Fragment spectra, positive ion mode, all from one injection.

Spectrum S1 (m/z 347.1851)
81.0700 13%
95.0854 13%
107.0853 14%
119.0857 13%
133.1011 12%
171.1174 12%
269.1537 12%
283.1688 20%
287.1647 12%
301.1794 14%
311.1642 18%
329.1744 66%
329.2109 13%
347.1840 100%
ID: Ion formula C20H27O5+; adduct and structure open. Eluted at 435 s.

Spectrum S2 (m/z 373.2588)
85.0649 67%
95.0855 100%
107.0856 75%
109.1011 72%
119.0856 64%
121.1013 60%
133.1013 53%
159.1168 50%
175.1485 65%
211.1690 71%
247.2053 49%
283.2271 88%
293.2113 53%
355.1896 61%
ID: Ion formula probably C20H37O6+. Eluted at 434 s.

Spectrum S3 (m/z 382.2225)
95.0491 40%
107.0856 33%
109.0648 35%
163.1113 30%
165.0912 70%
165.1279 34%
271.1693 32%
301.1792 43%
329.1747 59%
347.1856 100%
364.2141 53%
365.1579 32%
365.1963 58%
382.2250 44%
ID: Ion formula C20H32NO6+; adduct and structure open. Eluted at 432 s.

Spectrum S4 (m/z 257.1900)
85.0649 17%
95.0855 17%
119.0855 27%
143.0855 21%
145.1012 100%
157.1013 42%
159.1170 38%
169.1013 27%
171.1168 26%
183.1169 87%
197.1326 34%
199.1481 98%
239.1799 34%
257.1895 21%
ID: Ion formula C18H25O+; adduct and structure open. Likely class: Prenol lipids. Eluted at 435 s.

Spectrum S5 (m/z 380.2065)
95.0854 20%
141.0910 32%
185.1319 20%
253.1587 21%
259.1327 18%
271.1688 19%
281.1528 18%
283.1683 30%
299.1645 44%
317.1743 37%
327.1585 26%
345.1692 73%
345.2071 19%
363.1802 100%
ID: Ion C20H30NO6+, likely [M+NH4]+ of C20H26O6; structure open. Eluted at 434 s.

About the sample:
Source given for the study: environmental samples
Instrument: Q Exactive
Preparation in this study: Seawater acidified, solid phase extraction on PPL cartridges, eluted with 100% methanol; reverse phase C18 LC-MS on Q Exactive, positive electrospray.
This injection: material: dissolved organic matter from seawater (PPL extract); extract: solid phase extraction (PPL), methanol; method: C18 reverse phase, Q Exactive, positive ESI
Data set: Lab ETNP 2017 and 2018
Tags: DOM, marine metabolomes
